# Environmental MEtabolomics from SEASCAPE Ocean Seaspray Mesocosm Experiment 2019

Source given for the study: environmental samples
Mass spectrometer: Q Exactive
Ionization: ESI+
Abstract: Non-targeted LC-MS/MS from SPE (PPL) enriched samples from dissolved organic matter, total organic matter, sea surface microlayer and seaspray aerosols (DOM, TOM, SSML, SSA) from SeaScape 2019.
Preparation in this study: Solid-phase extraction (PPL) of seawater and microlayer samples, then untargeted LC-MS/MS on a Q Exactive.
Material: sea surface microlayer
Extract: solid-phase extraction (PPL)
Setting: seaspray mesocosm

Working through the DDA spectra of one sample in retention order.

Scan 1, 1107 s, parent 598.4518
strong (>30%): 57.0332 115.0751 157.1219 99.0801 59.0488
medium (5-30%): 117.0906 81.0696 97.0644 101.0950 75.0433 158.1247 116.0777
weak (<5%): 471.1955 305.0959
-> Likely formula C30H60O10 ([M+NH4]+, ion C30H64NO10+). Class: Organooxygen compounds.
Ranked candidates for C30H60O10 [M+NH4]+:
C=CCOCC(C)OCC(C)OCC(C)OCC(C)OCC(C)OCC(C)OCC(C)OCC(C)OCC(C)O (in silico) (0.18)
C=CCOC(C)COC(C)COC(C)COC(C)COC(C)COC(C)COC(C)COC(C)COC(C)CO (in silico) (0.05)
not listed (0.77)
Peaks:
57.0332 = C3H5O+
59.0488 = C3H7O+
75.0433 = C3H7O2+
81.0696 = C6H9+
97.0644 = C6H9O+
99.0801 = C6H11O+
101.0950 = C6H13O+
115.0751 = C6H11O2+
117.0906 = C6H13O2+
157.1219 = C9H17O2+

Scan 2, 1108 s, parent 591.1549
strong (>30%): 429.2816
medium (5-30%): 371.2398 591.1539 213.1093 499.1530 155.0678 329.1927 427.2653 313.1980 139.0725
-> Unassigned.

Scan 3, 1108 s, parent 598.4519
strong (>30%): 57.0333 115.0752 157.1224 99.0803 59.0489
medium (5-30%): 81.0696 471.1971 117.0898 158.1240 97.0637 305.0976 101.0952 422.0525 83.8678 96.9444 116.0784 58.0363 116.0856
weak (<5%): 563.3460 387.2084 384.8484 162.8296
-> Likely formula C30H60O10 ([M+NH4]+, ion C30H64NO10+). Class: Organooxygen compounds.
Ranked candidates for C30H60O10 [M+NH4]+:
C=CCOCC(C)OCC(C)OCC(C)OCC(C)OCC(C)OCC(C)OCC(C)OCC(C)OCC(C)O (in silico) (0.18)
C=CCOC(C)COC(C)COC(C)COC(C)COC(C)COC(C)COC(C)COC(C)COC(C)CO (in silico) (0.05)
not listed (0.77)
Peaks:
57.0333 = C3H5O+
59.0489 = C3H7O+
81.0696 = C6H9+
97.0637 = C6H9O+
99.0803 = C6H11O+
101.0952 = C6H13O+
115.0752 = C6H11O2+
117.0898 = C6H13O2+
157.1224 = C9H17O2+

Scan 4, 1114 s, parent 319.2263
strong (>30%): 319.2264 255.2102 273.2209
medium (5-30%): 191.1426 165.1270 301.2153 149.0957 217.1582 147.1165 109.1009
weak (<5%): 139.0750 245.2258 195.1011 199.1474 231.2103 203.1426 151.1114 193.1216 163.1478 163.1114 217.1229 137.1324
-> Likely formula C20H30O3 ([M+H]+, ion C20H31O3+). Class: Prenol lipids.
Peaks:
109.1009 = C8H13+
137.1324 = C10H17+
139.0750 = C8H11O2+
147.1165 = C11H15+
149.0957 = C10H13O+
151.1114 = C10H15O+
163.1114 = C11H15O+
163.1478 = C12H19+
165.1270 = C11H17O+
191.1426 = C13H19O+
193.1216 = C12H17O2+
195.1011 = C11H15O3+
199.1474 = C15H19+
203.1426 = C14H19O+
217.1582 = C15H21O+
231.2103 = C17H27+ (loss of C3H4O3)
245.2258 = C18H29+ (loss of C2H2O3)
255.2102 = C19H27+ (loss of CH2O2 + H2O)
273.2209 = C19H29O+ (loss of CH2O2)
301.2153 = C20H29O2+ (loss of H2O)
319.2264 = C20H31O3+ (precursor)

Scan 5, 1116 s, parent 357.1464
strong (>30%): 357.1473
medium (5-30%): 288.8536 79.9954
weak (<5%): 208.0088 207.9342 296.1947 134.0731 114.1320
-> Not annotated.

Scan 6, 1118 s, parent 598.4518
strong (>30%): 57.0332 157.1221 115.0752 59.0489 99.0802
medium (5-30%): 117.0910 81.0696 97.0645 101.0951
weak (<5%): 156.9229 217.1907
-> Likely formula C30H60O10 ([M+NH4]+, ion C30H64NO10+).
Ranked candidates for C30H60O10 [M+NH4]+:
C=CCOCC(C)OCC(C)OCC(C)OCC(C)OCC(C)OCC(C)OCC(C)OCC(C)OCC(C)O (in silico) (0.18)
C=CCOC(C)COC(C)COC(C)COC(C)COC(C)COC(C)COC(C)COC(C)COC(C)CO (in silico) (0.05)
not listed (0.77)
Peaks:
57.0332 = C3H5O+
59.0489 = C3H7O+
81.0696 = C6H9+
97.0645 = C6H9O+
99.0802 = C6H11O+
101.0951 = C6H13O+
115.0752 = C6H11O2+
117.0910 = C6H13O2+
157.1221 = C9H17O2+

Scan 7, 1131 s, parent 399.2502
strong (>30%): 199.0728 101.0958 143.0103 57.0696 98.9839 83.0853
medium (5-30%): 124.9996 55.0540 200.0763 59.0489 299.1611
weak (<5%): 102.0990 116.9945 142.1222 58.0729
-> [M+H]+, C18H39O7P, CCCCOCCOP(=O)(OCCOCCCC)OCCOCCCC, Tri(butoxyethyl)phosphate [level 2].
Peaks:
55.0540 = C4H7+
57.0696 = C4H9+
59.0489 = C3H7O+
83.0853 = C6H11+
98.9839 = H4O4P+
101.0958 = C6H13O+
124.9996 = C2H6O4P+
143.0103 = C2H8O5P+
199.0728 = C6H16O5P+
299.1611 = C12H28O6P+

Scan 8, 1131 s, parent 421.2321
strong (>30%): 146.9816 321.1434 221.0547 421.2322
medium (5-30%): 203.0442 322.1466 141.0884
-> Likely formula C18H39O7P ([M+Na]+, ion C18H39NaO7P+). Class: Organic phosphoric acids and derivatives.
Ranked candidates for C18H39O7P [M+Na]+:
Tri(butoxyethyl)phosphate, CCCCOCCOP(=O)(OCCOCCCC)OCCOCCCC (0.17)
not listed (0.83)
Peaks:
141.0884 = C6H14NaO2+
146.9816 = C2H5NaO4P+
203.0442 = C6H13NaO4P+
221.0547 = C6H15NaO5P+
321.1434 = C12H27NaO6P+
421.2322 = C18H39NaO7P+ (precursor)

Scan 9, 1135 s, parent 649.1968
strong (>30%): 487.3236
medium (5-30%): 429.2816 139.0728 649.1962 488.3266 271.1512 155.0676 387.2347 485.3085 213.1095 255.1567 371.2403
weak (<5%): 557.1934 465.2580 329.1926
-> Unknown.

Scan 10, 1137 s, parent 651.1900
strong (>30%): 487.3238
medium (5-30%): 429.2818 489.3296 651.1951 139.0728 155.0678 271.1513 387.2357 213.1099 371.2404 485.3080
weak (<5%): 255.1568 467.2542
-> No confident match or formula.

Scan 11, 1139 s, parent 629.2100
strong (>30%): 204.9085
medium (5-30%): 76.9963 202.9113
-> No annotation.

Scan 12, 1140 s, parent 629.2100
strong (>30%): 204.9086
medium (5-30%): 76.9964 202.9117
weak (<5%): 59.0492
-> No annotation.

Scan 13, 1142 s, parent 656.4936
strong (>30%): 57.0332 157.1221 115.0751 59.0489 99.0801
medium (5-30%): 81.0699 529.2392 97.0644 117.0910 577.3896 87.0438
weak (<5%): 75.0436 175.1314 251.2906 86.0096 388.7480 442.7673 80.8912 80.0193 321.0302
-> Likely formula C33H66O11 ([M+NH4]+, ion C33H70NO11+).
Ranked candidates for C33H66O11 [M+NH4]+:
C=CCOCC(C)OCC(C)OCC(C)OCC(C)OCC(C)OCC(C)OCC(C)OCC(C)OCC(C)OCC(C)O (in silico) (0.10)
C=CCOC(C)COC(C)COC(C)COC(C)COC(C)COC(C)COC(C)COC(C)COC(C)COC(C)CO (in silico) (0.08)
CCC(C)(C)C(=O)OCC(C)OCC(C)OCC(C)OCC(C)OCC(C)OCC(C)OCC(C)OCC(C)OCC(C)O (0.03)
C=CCOCCCOCCCOCCCOCCCOCCCOCCCOCCCOCCCOCCCOCC(C)O (0.03)
not listed (0.76)
Peaks:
57.0332 = C3H5O+
59.0489 = C3H7O+
75.0436 = C3H7O2+
81.0699 = C6H9+
87.0438 = C4H7O2+
97.0644 = C6H9O+
99.0801 = C6H11O+
115.0751 = C6H11O2+
117.0910 = C6H13O2+
157.1221 = C9H17O2+

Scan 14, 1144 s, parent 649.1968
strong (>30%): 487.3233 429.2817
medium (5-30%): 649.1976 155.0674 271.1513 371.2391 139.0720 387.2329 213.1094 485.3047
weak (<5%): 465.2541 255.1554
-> Unknown.

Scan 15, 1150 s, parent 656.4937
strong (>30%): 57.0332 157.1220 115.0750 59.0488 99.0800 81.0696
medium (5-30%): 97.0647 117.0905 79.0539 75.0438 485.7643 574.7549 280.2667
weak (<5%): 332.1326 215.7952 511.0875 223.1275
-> Likely formula C33H66O11 ([M+NH4]+, ion C33H70NO11+).
Ranked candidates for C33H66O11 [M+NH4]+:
C=CCOCC(C)OCC(C)OCC(C)OCC(C)OCC(C)OCC(C)OCC(C)OCC(C)OCC(C)OCC(C)O (in silico) (0.10)
C=CCOC(C)COC(C)COC(C)COC(C)COC(C)COC(C)COC(C)COC(C)COC(C)COC(C)CO (in silico) (0.08)
CCC(C)(C)C(=O)OCC(C)OCC(C)OCC(C)OCC(C)OCC(C)OCC(C)OCC(C)OCC(C)OCC(C)O (0.03)
C=CCOCCCOCCCOCCCOCCCOCCCOCCCOCCCOCCCOCCCOCC(C)O (0.03)
not listed (0.76)
Peaks:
57.0332 = C3H5O+
59.0488 = C3H7O+
75.0438 = C3H7O2+
79.0539 = C6H7+
81.0696 = C6H9+
97.0647 = C6H9O+
99.0800 = C6H11O+
115.0750 = C6H11O2+
117.0905 = C6H13O2+
157.1220 = C9H17O2+

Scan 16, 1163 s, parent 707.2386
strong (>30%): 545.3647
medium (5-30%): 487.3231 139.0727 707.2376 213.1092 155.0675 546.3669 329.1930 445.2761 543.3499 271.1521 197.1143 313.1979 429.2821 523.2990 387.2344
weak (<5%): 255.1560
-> Unassigned.

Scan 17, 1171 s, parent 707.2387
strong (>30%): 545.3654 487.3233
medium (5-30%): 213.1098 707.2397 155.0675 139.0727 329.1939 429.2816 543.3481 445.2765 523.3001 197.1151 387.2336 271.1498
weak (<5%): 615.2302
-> Unknown.

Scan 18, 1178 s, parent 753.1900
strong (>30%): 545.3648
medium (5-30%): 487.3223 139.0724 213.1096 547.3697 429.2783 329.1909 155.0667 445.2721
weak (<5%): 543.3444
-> No confident match or formula.

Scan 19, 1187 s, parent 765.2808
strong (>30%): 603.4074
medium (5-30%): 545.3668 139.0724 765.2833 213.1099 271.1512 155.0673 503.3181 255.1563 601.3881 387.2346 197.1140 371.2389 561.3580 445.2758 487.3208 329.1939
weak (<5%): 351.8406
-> Not annotated.

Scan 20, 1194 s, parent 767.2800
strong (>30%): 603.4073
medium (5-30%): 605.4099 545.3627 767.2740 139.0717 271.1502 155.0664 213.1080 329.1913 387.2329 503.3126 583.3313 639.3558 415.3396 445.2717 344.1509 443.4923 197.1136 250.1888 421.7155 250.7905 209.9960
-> No annotation.
